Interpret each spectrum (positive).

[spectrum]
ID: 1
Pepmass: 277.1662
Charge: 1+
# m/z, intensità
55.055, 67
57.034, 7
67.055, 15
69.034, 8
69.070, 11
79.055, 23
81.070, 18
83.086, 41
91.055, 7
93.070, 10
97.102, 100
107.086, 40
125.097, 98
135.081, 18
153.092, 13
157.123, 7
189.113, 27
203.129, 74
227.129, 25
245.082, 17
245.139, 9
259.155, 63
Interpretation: Ion C13H25O6+, likely [M+H]+ of C13H24O6; structure open. tR 317 s.
Chance of each structure for C13H24O6 [M+H]+: 9-O-(2,3-dihydroxypropyl) 1-O-methyl nonanedioate, COC(=O)CCCCCCCC(=O)OCC(O)CO (in silico), p=14%; other, p=86%
Annotated peaks: 55.055: C4H7+; 57.034: C3H5O+; 67.055: C5H7+; 69.034: C4H5O+; 69.070: C5H9+; 79.055: C6H7+; 81.070: C6H9+; 83.086: C6H11+; 91.055: C7H7+; 93.070: C7H9+; 97.102: C7H13+; 107.086: C8H11+; 125.097: C8H13O+; 135.081: C9H11O+; 157.123: C9H17O2+; 189.113: C9H17O4+ loss of C4H8O2; 203.129: C10H19O4+ loss of C3H6O2; 227.129: C12H19O4+ loss of CH6O2; 245.139: C12H21O5+ loss of CH4O; 259.155: C13H23O5+ loss of H2O

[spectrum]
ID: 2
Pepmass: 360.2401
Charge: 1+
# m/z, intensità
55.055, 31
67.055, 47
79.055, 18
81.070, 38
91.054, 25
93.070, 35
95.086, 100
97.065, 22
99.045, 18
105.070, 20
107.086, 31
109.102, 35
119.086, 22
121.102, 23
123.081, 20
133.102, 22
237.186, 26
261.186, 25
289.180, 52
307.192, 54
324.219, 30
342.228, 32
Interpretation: Composition C18H34NO6+; not identified further. tR 320 s.
Annotated peaks: 55.055: C4H7+; 67.055: C5H7+; 79.055: C6H7+; 81.070: C6H9+; 91.054: C7H7+; 93.070: C7H9+; 95.086: C7H11+; 97.065: C6H9O+; 99.045: C5H7O2+; 105.070: C8H9+; 107.086: C8H11+; 109.102: C8H13+; 119.086: C9H11+; 121.102: C9H13+; 123.081: C8H11O+; 133.102: C10H13+; 237.186: C15H25O2+; 261.186: C17H25O2+ loss of CH9NO4; 289.180: C18H25O3+ loss of H9NO3; 307.192: C18H27O4+ loss of 2 H2O + NH3; 324.219: C18H30NO4+ loss of 2 H2O; 342.228: C18H32NO5+ loss of H2O

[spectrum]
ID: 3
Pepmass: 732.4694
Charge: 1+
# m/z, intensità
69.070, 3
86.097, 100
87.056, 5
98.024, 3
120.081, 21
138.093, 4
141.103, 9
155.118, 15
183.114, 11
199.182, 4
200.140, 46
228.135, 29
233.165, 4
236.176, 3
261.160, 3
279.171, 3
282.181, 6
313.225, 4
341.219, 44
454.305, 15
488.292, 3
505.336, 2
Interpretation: Ion C37H62N7O8+, likely [M+H]+ of C37H61N7O8; structure open. tR 321 s.
Annotated peaks: 86.097: C5H12N+; 87.056: C3H7N2O+; 120.081: C8H10N+; 141.103: C7H13N2O+; 155.118: C8H15N2O+; 183.114: C9H15N2O2+; 199.182: C11H23N2O+; 200.140: C9H18N3O2+; 228.135: C10H18N3O3+; 282.181: C14H24N3O3+; 454.305: C22H40N5O5+

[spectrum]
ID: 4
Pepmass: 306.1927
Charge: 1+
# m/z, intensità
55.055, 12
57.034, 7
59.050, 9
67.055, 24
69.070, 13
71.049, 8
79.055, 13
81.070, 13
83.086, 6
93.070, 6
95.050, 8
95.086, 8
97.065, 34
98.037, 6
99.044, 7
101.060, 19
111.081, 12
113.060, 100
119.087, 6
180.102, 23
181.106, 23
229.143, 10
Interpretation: Ion C14H28NO6+, likely [M+NH4]+ of C14H24O6; structure open. tR 322 s.
Annotated peaks: 55.055: C4H7+; 57.034: C3H5O+; 59.050: C3H7O+; 67.055: C5H7+; 69.070: C5H9+; 71.049: C4H7O+; 79.055: C6H7+; 81.070: C6H9+; 83.086: C6H11+; 93.070: C7H9+; 95.050: C6H7O+; 95.086: C7H11+; 97.065: C6H9O+; 99.044: C5H7O2+; 101.060: C5H9O2+; 111.081: C7H11O+; 113.060: C6H9O2+; 119.087: C9H11+; 229.143: C12H21O4+ loss of C2H7NO2

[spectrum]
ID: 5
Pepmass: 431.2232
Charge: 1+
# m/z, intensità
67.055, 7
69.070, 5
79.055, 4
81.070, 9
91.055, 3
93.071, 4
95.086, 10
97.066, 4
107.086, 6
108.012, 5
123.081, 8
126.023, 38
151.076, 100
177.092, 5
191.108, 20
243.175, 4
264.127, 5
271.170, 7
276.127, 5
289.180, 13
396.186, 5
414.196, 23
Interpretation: Ion C20H35N2O6S+, likely [M+NH4]+ of C20H31NO6S; structure open. tR 322 s.
Chance of each structure for C20H31NO6S [M+NH4]+: Cc1c(O)cc2c(c1C)OC(C)(CCCC(C)C(=O)NCCS(=O)(=O)O)CC2 (in silico), p=13%; other, p=87%
Annotated peaks: 67.055: C5H7+; 69.070: C5H9+; 79.055: C6H7+; 81.070: C6H9+; 95.086: C7H11+; 107.086: C8H11+; 108.012: C2H6NO2S+; 123.081: C8H11O+; 126.023: C2H8NO3S+; 151.076: C9H11O2+; 177.092: C11H13O2+; 191.108: C12H15O2+; 243.175: C17H23O+; 264.127: C11H22NO4S+; 271.170: C18H23O2+; 276.127: C12H22NO4S+; 289.180: C18H25O3+; 396.186: C20H30NO5S+ loss of H2O + NH3; 414.196: C20H32NO6S+ loss of NH3

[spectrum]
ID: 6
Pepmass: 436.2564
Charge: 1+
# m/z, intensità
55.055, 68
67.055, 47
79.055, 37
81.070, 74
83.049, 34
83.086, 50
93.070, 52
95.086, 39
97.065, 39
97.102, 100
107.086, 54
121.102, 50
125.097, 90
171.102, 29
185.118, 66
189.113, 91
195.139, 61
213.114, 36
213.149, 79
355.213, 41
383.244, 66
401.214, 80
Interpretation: Ion C20H38NO9+, likely [M+NH4]+ of C20H34O9; structure open. tR 325 s.
Annotated peaks: 55.055: C4H7+; 67.055: C5H7+; 79.055: C6H7+; 81.070: C6H9+; 83.049: C5H7O+; 83.086: C6H11+; 93.070: C7H9+; 95.086: C7H11+; 97.065: C6H9O+; 97.102: C7H13+; 107.086: C8H11+; 121.102: C9H13+; 125.097: C8H13O+; 171.102: C9H15O3+; 185.118: C10H17O3+; 189.113: C9H17O4+; 195.139: C12H19O2+; 213.149: C12H21O3+; 355.213: C19H31O6+ loss of CH7NO3

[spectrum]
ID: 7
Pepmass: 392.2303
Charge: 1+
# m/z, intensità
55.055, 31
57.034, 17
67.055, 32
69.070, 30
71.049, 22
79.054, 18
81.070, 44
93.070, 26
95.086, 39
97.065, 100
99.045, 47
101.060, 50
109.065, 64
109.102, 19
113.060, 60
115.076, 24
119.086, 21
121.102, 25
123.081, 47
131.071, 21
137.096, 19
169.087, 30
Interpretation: Ion C18H34NO8+, likely [M+NH4]+ of C18H30O8; structure open. tR 326 s.
Chance of each structure for C18H30O8 [M+NH4]+: CC(OCC1CO1)C(OCC1CO1)C(OCC1CO1)C(C)OCC1CO1, p=7%; C(OCC(COCC1CO1)C(COCC1CO1)COCC1CO1)C1CO1, p=4%; other, p=89%
Annotated peaks: 55.055: C4H7+; 57.034: C3H5O+; 67.055: C5H7+; 69.070: C5H9+; 71.049: C4H7O+; 79.054: C6H7+; 81.070: C6H9+; 93.070: C7H9+; 95.086: C7H11+; 97.065: C6H9O+; 99.045: C5H7O2+; 101.060: C5H9O2+; 109.065: C7H9O+; 109.102: C8H13+; 113.060: C6H9O2+; 115.076: C6H11O2+; 119.086: C9H11+; 121.102: C9H13+; 123.081: C8H11O+; 131.071: C6H11O3+; 137.096: C9H13O+; 169.087: C9H13O3+

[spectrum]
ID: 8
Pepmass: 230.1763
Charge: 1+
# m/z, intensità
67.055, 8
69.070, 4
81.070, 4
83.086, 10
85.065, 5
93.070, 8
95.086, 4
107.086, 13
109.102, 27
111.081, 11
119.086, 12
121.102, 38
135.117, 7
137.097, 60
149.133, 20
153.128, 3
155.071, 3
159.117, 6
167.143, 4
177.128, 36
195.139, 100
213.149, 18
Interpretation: Ion C12H24NO3+, likely [M+NH4]+ of C12H20O3; structure open. Class: Lactones. tR 328 s.
Annotated peaks: 67.055: C5H7+; 83.086: C6H11+; 85.065: C5H9O+; 93.070: C7H9+; 95.086: C7H11+; 107.086: C8H11+; 109.102: C8H13+; 111.081: C7H11O+; 119.086: C9H11+; 121.102: C9H13+; 135.117: C10H15+ loss of C2H9NO3; 137.097: C9H13O+ loss of C3H11NO2; 149.133: C11H17+ loss of CH7NO3; 159.117: C12H15+ loss of H9NO3; 167.143: C11H19O+ loss of CH5NO2; 177.128: C12H17O+ loss of 2 H2O + NH3; 195.139: C12H19O2+ loss of H2O + NH3; 213.149: C12H21O3+ loss of NH3

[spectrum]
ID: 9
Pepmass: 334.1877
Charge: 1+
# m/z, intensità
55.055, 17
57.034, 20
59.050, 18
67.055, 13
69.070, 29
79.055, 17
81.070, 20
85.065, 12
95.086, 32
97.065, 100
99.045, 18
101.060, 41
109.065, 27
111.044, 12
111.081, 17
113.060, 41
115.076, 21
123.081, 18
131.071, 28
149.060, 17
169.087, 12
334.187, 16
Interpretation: Ion C15H28NO7+, likely [M+NH4]+ of C15H24O7; structure open. tR 329 s.
Chance of each structure for C15H24O7 [M+NH4]+: CC1(C)OCC(C2OC(C)(C)OC2C2OC(C)(C)OC2=O)O1, p=11%; other, p=89%
Annotated peaks: 55.055: C4H7+; 57.034: C3H5O+; 59.050: C3H7O+; 67.055: C5H7+; 69.070: C5H9+; 79.055: C6H7+; 81.070: C6H9+; 85.065: C5H9O+; 95.086: C7H11+; 97.065: C6H9O+; 99.045: C5H7O2+; 101.060: C5H9O2+; 109.065: C7H9O+; 111.044: C6H7O2+; 111.081: C7H11O+; 113.060: C6H9O2+; 115.076: C6H11O2+; 123.081: C8H11O+; 131.071: C6H11O3+; 149.060: C9H9O2+; 169.087: C9H13O3+; 334.187: precursor

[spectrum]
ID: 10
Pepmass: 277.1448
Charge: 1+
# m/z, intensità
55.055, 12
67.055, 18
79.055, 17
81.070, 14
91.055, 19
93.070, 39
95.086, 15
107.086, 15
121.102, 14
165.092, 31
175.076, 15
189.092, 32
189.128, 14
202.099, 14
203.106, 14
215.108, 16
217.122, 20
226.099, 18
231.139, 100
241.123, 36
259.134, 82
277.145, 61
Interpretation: Composition C16H21O4+; not identified further. tR 330 s.
Chance of each structure: CC1=C(C)C(=O)C(CCC2(C)CCC(=O)O2)=C(C)C1=O as [M+H]+, p=11%; CC(=CCC1=C(C)C(=O)C(C)=C(C)C1=O)CCC(=O)O as [M+H]+, p=7%; Tocopheronic acid, CC1=C(C)C(=O)C(CCC(C)(O)CCC(=O)O)=C(C)C1=O as [M+H-H2O]+, p=6%; other, p=76%
Annotated peaks: 55.055: C4H7+; 67.055: C5H7+; 79.055: C6H7+; 81.070: C6H9+; 91.055: C7H7+; 93.070: C7H9+; 95.086: C7H11+; 107.086: C8H11+; 121.102: C9H13+; 165.092: C10H13O2+; 175.076: C11H11O2+; 189.092: C12H13O2+ loss of C4H8O2; 189.128: C13H17O+ loss of C3H4O3; 202.099: C13H14O2+•; 203.106: C13H15O2+ loss of C3H6O2; 215.108: C14H15O2+ loss of C2H6O2; 217.122: C14H17O2+ loss of C2H4O2; 226.099: C15H14O2+•; 231.139: C15H19O2+ loss of CH2O2; 241.123: C16H17O2+ loss of 2 H2O; 259.134: C16H19O3+ loss of H2O; 277.145: precursor

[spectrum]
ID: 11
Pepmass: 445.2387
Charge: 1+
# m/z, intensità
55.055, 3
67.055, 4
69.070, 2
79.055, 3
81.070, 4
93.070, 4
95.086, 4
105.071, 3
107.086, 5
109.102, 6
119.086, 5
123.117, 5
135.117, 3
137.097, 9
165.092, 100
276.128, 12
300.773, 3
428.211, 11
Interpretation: Composition C21H37N2O6S+; not identified further. Another ion of the same compound would help confirm this. tR 335 s.
Annotated peaks: 67.055: C5H7+; 93.070: C7H9+; 107.086: C8H11+; 109.102: C8H13+; 119.086: C9H11+; 123.117: C9H15+; 137.097: C9H13O+; 165.092: C10H13O2+; 276.128: C12H22NO4S+; 428.211: C21H34NO6S+ loss of NH3

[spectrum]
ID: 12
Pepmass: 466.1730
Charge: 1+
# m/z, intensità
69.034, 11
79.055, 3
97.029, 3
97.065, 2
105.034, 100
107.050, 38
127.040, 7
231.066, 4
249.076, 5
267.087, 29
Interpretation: Ion C22H28NO10+, likely [M+NH4]+ of C22H24O10; structure open. tR 336 s.
Annotated peaks: 69.034: C4H5O+; 105.034: C7H5O+; 107.050: C7H7O+; 127.040: C6H7O3+; 231.066: C13H11O4+; 249.076: C13H13O5+; 267.087: C13H15O6+

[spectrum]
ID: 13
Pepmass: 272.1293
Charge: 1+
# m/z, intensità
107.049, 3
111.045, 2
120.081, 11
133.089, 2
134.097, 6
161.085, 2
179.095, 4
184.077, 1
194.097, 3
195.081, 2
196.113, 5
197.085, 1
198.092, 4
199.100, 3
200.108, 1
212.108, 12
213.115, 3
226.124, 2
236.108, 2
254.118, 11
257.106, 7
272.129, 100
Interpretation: Composition C16H18NO3+; not identified further. tR 337 s.
Annotated peaks: 107.049: C7H7O+; 111.045: C6H7O2+; 120.081: C8H10N+; 134.097: C9H12N+; 161.085: C10H11NO+•; 179.095: C10H13NO2+•; 184.077: C12H10NO+ loss of C4H8O2; 194.097: C14H12N+ loss of C2H6O3; 195.081: C14H11O+ loss of C2H7NO2; 196.113: C14H14N+ loss of C2H4O3; 197.085: C13H11NO+•; 198.092: C13H12NO+ loss of C3H6O2; 199.100: C13H13NO+•; 200.108: C13H14NO+ loss of C3H4O2; 212.108: C14H14NO+ loss of C2H4O2; 213.115: C14H15NO+•; 226.124: C15H16NO+ loss of CH2O2; 236.108: C16H14NO+ loss of 2 H2O; 254.118: C16H16NO2+ loss of H2O; 257.106: C15H15NO3+•; 272.129: precursor

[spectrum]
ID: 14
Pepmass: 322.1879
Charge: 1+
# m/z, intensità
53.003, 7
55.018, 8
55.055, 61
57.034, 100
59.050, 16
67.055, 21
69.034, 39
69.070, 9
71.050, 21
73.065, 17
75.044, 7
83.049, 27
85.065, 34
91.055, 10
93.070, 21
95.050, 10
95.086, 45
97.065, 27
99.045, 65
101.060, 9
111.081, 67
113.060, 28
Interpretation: Ion C14H28NO7+, likely [M+NH4]+ of C14H24O7; structure open. tR 340 s.
Chance of each structure for C14H24O7 [M+NH4]+: OCC(COCC1CO1)(COCC1CO1)COCC1CO1, p=7%; 1,2,4-tris(oxiran-2-ylmethoxy)pentan-3-ol, CC(OCC1CO1)C(O)C(COCC1CO1)OCC1CO1, p=3%; other, p=90%
Annotated peaks: 53.003: C3HO+; 55.018: C3H3O+; 55.055: C4H7+; 57.034: C3H5O+; 59.050: C3H7O+; 67.055: C5H7+; 69.034: C4H5O+; 69.070: C5H9+; 71.050: C4H7O+; 73.065: C4H9O+; 75.044: C3H7O2+; 83.049: C5H7O+; 85.065: C5H9O+; 91.055: C7H7+; 93.070: C7H9+; 95.050: C6H7O+; 95.086: C7H11+; 97.065: C6H9O+; 99.045: C5H7O2+; 101.060: C5H9O2+; 111.081: C7H11O+; 113.060: C6H9O2+

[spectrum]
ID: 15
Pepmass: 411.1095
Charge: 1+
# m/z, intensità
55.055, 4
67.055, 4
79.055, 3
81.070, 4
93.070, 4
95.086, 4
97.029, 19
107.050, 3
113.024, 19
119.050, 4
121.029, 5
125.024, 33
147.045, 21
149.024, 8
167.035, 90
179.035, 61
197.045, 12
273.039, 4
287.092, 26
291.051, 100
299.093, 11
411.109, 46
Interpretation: Ion C22H19O8+, likely [M+H]+ of C22H18O8; structure open. tR 343 s.
Annotated peaks: 81.070: C6H9+; 97.029: C5H5O2+; 113.024: C5H5O3+; 119.050: C8H7O+; 121.029: C7H5O2+; 125.024: C6H5O3+; 147.045: C9H7O2+; 149.024: C8H5O3+; 167.035: C8H7O4+; 179.035: C9H7O4+; 197.045: C9H9O5+; 287.092: C16H15O5+; 291.051: C14H11O7+; 299.093: C17H15O5+; 411.109: precursor

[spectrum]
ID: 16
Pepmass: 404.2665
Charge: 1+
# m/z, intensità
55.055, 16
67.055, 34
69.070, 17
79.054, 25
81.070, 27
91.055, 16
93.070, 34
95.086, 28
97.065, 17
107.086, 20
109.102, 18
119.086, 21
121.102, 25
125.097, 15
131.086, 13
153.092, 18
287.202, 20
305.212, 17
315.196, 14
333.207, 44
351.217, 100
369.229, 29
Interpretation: Ion C20H38NO7+, likely [M+NH4]+ of C20H34O7; structure open. tR 345 s.
Annotated peaks: 55.055: C4H7+; 67.055: C5H7+; 69.070: C5H9+; 79.054: C6H7+; 81.070: C6H9+; 91.055: C7H7+; 93.070: C7H9+; 95.086: C7H11+; 97.065: C6H9O+; 107.086: C8H11+; 109.102: C8H13+; 119.086: C9H11+; 121.102: C9H13+; 125.097: C8H13O+; 131.086: C10H11+; 153.092: C9H13O2+; 287.202: C19H27O2+; 305.212: C19H29O3+ loss of CH9NO4; 315.196: C20H27O3+ loss of H11NO4; 333.207: C20H29O4+ loss of H9NO3; 351.217: C20H31O5+ loss of 2 H2O + NH3; 369.229: C20H33O6+ loss of H2O + NH3

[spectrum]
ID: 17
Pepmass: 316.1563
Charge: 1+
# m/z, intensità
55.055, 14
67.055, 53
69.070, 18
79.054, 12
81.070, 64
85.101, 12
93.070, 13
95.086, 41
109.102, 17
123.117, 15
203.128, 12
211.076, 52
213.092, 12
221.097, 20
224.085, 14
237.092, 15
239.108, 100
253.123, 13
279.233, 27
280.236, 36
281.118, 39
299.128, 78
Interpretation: Ion C18H22NO4+, likely [M+NH4]+ of C18H18O4; structure open. tR 346 s.
Chance of each structure for C18H18O4 [M+NH4]+: O=C1CCc2ccc(O)c(c2)-c2cc(ccc2O)CCCO1, p=35%; other, p=65%
Annotated peaks: 55.055: C4H7+; 67.055: C5H7+; 69.070: C5H9+; 79.054: C6H7+; 81.070: C6H9+; 85.101: C6H13+; 93.070: C7H9+; 95.086: C7H11+; 109.102: C8H13+; 123.117: C9H15+; 211.076: C14H11O2+; 213.092: C14H13O2+; 221.097: C16H13O+ loss of C2H9NO3; 224.085: C15H12O2+•; 237.092: C16H13O2+ loss of C2H9NO2; 239.108: C16H15O2+ loss of C2H7NO2; 253.123: C17H17O2+ loss of CH5NO2; 281.118: C18H17O3+ loss of H2O + NH3; 299.128: C18H19O4+ loss of NH3

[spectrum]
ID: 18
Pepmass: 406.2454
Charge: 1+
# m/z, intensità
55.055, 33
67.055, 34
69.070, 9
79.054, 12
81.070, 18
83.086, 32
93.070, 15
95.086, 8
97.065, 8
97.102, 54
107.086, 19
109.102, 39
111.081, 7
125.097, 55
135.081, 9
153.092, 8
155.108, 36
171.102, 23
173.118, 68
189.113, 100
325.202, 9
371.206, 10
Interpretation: Ion C19H36NO8+, likely [M+NH4]+ of C19H32O8; structure open. Class: Fatty Acyls. tR 346 s.
Chance of each structure for C19H32O8 [M+NH4]+: 9-(8-carboxyoctanoyloxymethoxy)-9-oxononanoic acid, O=C(O)CCCCCCCC(=O)OCOC(=O)CCCCCCCC(=O)O, p=20%; O=C(O)CCCCCCCC(=O)OC(CCCCCCCC(=O)O)C(=O)O (in silico), p=3%; other, p=77%
Annotated peaks: 55.055: C4H7+; 67.055: C5H7+; 69.070: C5H9+; 79.054: C6H7+; 81.070: C6H9+; 83.086: C6H11+; 93.070: C7H9+; 95.086: C7H11+; 97.065: C6H9O+; 97.102: C7H13+; 107.086: C8H11+; 109.102: C8H13+; 111.081: C7H11O+; 125.097: C8H13O+; 135.081: C9H11O+; 153.092: C9H13O2+; 155.108: C9H15O2+; 171.102: C9H15O3+; 173.118: C9H17O3+; 189.113: C9H17O4+; 325.202: C18H29O5+ loss of CH7NO3; 371.206: C19H31O7+ loss of H2O + NH3

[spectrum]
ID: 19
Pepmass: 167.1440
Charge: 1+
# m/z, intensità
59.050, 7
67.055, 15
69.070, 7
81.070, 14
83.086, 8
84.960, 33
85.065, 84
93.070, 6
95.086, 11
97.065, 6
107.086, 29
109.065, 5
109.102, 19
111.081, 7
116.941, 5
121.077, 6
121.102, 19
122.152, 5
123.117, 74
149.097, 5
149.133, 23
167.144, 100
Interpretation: Composition C11H19O+; not identified further. tR 347 s.
Annotated peaks: 59.050: C3H7O+; 67.055: C5H7+; 69.070: C5H9+ loss of C6H10O; 81.070: C6H9+ loss of C5H10O; 83.086: C6H11+ loss of C5H8O; 85.065: C5H9O+ loss of C6H10; 93.070: C7H9+ loss of C4H10O; 95.086: C7H11+ loss of C4H8O; 97.065: C6H9O+ loss of C5H10; 107.086: C8H11+ loss of C3H8O; 109.065: C7H9O+ loss of C4H10; 109.102: C8H13+ loss of C3H6O; 111.081: C7H11O+ loss of C4H8; 121.102: C9H13+ loss of C2H6O; 123.117: C9H15+ loss of C2H4O; 149.133: C11H17+ loss of H2O; 167.144: precursor

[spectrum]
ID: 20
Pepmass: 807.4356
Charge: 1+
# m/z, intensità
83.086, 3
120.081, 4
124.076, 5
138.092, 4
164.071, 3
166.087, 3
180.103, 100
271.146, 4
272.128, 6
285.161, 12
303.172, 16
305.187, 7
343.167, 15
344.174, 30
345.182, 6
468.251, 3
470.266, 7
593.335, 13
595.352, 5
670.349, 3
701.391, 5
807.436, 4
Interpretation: Unassigned. tR 348 s.

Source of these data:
Organism or sample type: Mus musculus
Instrument: Q Exactive
Study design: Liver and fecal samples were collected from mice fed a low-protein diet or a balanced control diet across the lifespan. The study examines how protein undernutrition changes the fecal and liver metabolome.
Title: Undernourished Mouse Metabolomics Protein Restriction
